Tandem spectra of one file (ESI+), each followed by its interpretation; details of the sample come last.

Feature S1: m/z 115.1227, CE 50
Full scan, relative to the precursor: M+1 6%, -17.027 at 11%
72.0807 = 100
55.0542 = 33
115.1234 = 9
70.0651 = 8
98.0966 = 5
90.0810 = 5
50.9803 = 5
Likely formula C6H14N2 ([M+H]+, ion C6H15N2+). Confidence 0.74. Observed at 7.7 min.
Peaks: 55.0542: C4H7+; 70.0651: C4H8N+; 72.0807: C4H10N+; 98.0966: C6H12N+; 115.1234: C6H15N2+ (precursor)
Candidates for C6H14N2 [M+H]+, with the chance of each: 2,4,5-trimethylimidazolidine, CC1NC(C)C(C)N1 5%; 2-methyl-1,3-diazepane, CC1NCCCCN1 4%; N'-ethenylbutane-1,4-diamine, C=CNCCCCN 4%; 2-(aziridin-1-yl)-2-methylpropan-1-amine, CC(C)(CN)N1CC1 3%; other 84%

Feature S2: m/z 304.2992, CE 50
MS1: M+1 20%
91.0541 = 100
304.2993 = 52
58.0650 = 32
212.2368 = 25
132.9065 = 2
Benzododecinium, CCCCCCCCCCCC[N+](C)(C)Cc1ccccc1 or a close isomer (C21H38N, [M]+). Class: Benzene and substituted derivatives. Confidence 0.97. Observed at 7.7 min.
Peaks: 58.0650: C3H8N+; 91.0541: C7H7+; 212.2368: C14H30N+; 304.2993: C21H38N+ (precursor)
Candidates for C21H38N [M]+, with the chance of each: Benzododecinium, CCCCCCCCCCCC[N+](C)(C)Cc1ccccc1 97%; other 3%

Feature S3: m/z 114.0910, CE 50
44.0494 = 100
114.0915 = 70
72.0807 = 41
Ion formula C6H12NO+; adduct and structure open. Confidence 0.96. Observed at 7.7 min.
Peaks: 44.0494: C2H6N+; 72.0807: C4H10N+; 114.0915: C6H12NO+ (precursor)

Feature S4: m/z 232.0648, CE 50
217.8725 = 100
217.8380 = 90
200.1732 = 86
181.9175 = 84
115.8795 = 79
Unassigned. Observed at 7.5 min.

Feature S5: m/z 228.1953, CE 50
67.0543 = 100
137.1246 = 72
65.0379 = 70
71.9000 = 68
Ion formula C13H26NO2+; adduct and structure open. Confidence 0.97. Observed at 7.5 min.
Peaks: 65.0379: C5H5+; 67.0543: C5H7+

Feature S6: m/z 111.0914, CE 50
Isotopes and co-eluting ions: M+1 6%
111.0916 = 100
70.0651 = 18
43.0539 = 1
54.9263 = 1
Ion formula C6H11N2+; adduct and structure open. Confidence 0.99. Observed at 7.6 min.
Peaks: 43.0539: C3H7+; 70.0651: C4H8N+; 111.0916: C6H11N2+ (precursor)

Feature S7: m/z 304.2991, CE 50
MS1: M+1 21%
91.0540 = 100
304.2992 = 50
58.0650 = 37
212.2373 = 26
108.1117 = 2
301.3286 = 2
Ion formula C21H38N+; adduct and structure open. Class: Benzene and substituted derivatives. Confidence 1.00. Observed at 7.8 min.
Peaks: 58.0650: C3H8N+; 91.0540: C7H7+; 212.2373: C14H30N+; 304.2992: C21H38N+ (precursor)

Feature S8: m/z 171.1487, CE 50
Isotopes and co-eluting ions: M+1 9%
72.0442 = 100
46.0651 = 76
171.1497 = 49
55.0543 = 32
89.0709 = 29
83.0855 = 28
[M+H]+ of C9H18N2O: 3-Cyclohexyl-1,1-dimethylurea, CN(C)C(=O)NC1CCCCC1. Confidence 0.92. Observed at 7.7 min.
Peaks: 46.0651: C2H8N+; 55.0543: C4H7+; 72.0442: C3H6NO+; 83.0855: C6H11+ (piece *C1CCCCC1); 89.0709: C3H9N2O+; 171.1497: C9H19N2O+ (precursor)
Candidates for C9H18N2O [M+H]+, with the chance of each: 3-Cyclohexyl-1,1-dimethylurea, CN(C)C(=O)NC1CCCCC1 92%; other 8%

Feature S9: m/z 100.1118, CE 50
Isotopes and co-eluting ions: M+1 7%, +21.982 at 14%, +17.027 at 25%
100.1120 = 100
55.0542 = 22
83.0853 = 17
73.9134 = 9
Ion formula C6H14N+; adduct and structure open. Confidence 1.00. Observed at 7.5 min.
Peaks: 55.0542: C4H7+; 83.0853: C6H11+; 100.1120: C6H14N+ (precursor)

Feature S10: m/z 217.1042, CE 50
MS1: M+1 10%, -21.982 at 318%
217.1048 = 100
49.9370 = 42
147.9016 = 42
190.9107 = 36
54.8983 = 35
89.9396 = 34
No confident match or formula. Observed at 7.6 min.

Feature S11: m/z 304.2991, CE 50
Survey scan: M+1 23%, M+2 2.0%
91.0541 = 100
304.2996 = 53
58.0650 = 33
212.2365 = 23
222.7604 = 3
Benzododecinium, CCCCCCCCCCCC[N+](C)(C)Cc1ccccc1 or a close isomer (C21H38N, [M]+). Class: Benzene and substituted derivatives. Confidence 0.97. Observed at 7.5 min.
Peaks: 58.0650: C3H8N+; 91.0541: C7H7+; 212.2365: C14H30N+; 304.2996: C21H38N+ (precursor)
Candidates for C21H38N [M]+, with the chance of each: Benzododecinium, CCCCCCCCCCCC[N+](C)(C)Cc1ccccc1 97%; other 3%

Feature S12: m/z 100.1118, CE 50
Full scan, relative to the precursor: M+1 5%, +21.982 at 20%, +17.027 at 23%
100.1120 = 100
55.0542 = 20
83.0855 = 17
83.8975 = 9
Ion formula C6H14N+; adduct and structure open. Confidence 1.00. Observed at 7.7 min.
Peaks: 55.0542: C4H7+; 83.0855: C6H11+; 100.1120: C6H14N+ (precursor)

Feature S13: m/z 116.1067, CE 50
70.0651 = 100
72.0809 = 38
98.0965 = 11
Ion formula C6H14NO+; adduct and structure open. Confidence 1.00. Observed at 7.7 min.
Peaks: 70.0651: C4H8N+; 72.0809: C4H10N+; 98.0965: C6H12N+

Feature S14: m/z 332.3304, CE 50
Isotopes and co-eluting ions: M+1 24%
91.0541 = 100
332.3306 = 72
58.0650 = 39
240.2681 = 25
Benzyl-dimethyl-tetradecylammonium, CCCCCCCCCCCCCC[N+](C)(C)Cc1ccccc1 or a close isomer (C23H42N, [M]+). Class: Benzene and substituted derivatives. Confidence 0.97. Observed at 7.5 min.
Peaks: 58.0650: C3H8N+; 91.0541: C7H7+; 240.2681: C16H34N+; 332.3306: C23H42N+ (precursor)
Candidates for C23H42N [M]+, with the chance of each: Benzyl-dimethyl-tetradecylammonium, CCCCCCCCCCCCCC[N+](C)(C)Cc1ccccc1 97%; other 3%

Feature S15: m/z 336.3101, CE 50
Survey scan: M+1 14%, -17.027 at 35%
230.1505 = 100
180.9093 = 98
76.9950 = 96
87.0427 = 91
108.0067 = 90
No annotation. Observed at 7.7 min.

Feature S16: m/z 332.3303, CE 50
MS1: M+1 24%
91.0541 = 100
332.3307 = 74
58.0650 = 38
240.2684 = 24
Benzyl-dimethyl-tetradecylammonium, CCCCCCCCCCCCCC[N+](C)(C)Cc1ccccc1 or a close isomer (C23H42N, [M]+). Class: Benzene and substituted derivatives. Confidence 0.97. Observed at 7.8 min.
Peaks: 58.0650: C3H8N+; 91.0541: C7H7+; 240.2684: C16H34N+; 332.3307: C23H42N+ (precursor)
Candidates for C23H42N [M]+, with the chance of each: Benzyl-dimethyl-tetradecylammonium, CCCCCCCCCCCCCC[N+](C)(C)Cc1ccccc1 97%; other 3%

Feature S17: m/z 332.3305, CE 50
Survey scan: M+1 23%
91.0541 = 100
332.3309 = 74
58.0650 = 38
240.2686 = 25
Ion formula C23H42N+; adduct and structure open. Class: Benzene and substituted derivatives. Confidence 1.00. Observed at 7.6 min.
Peaks: 58.0650: C3H8N+; 91.0541: C7H7+; 240.2686: C16H34N+; 332.3309: C23H42N+ (precursor)

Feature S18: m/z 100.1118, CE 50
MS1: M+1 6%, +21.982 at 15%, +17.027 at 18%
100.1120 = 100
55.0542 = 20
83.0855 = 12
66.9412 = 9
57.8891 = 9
Ion formula C6H14N+; adduct and structure open. Confidence 1.00. Observed at 7.6 min.
Peaks: 55.0542: C4H7+; 83.0855: C6H11+; 100.1120: C6H14N+ (precursor)

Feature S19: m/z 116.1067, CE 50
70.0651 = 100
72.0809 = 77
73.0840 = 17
Ion formula C6H14NO+; adduct and structure open. Confidence 1.00. Observed at 7.7 min.
Peaks: 70.0651: C4H8N+; 72.0809: C4H10N+

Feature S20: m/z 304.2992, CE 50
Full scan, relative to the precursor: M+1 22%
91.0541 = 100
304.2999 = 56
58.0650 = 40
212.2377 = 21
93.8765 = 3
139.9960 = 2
Ion formula C21H38N+; adduct and structure open. Class: Benzene and substituted derivatives. Confidence 1.00. Observed at 7.6 min.
Peaks: 58.0650: C3H8N+; 91.0541: C7H7+; 212.2377: C14H30N+; 304.2999: C21H38N+ (precursor)

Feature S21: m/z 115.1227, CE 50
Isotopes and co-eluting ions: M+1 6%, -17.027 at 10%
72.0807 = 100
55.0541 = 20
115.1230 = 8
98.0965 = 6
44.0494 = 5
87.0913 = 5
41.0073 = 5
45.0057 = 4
Likely formula C6H14N2 ([M+H]+, ion C6H15N2+). Confidence 0.74. Observed at 7.6 min.
Peaks: 44.0494: C2H6N+; 55.0541: C4H7+; 72.0807: C4H10N+; 87.0913: C4H11N2+; 98.0965: C6H12N+; 115.1230: C6H15N2+ (precursor)
Candidates for C6H14N2 [M+H]+, with the chance of each: 2,4,5-trimethylimidazolidine, CC1NC(C)C(C)N1 5%; 2-methyl-1,3-diazepane, CC1NCCCCN1 4%; N'-ethenylbutane-1,4-diamine, C=CNCCCCN 4%; 2-(aziridin-1-yl)-2-methylpropan-1-amine, CC(C)(CN)N1CC1 3%; other 84%

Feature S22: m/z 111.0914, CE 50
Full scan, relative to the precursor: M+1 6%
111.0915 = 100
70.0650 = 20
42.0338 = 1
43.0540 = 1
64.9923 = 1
Ion formula C6H11N2+; adduct and structure open. Confidence 0.99. Observed at 7.5 min.
Peaks: 42.0338: C2H4N+; 43.0540: C3H7+; 70.0650: C4H8N+; 111.0915: C6H11N2+ (precursor)

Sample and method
MS platform: Thermo Orbitrap Exploris 240
Run type: blank
Study: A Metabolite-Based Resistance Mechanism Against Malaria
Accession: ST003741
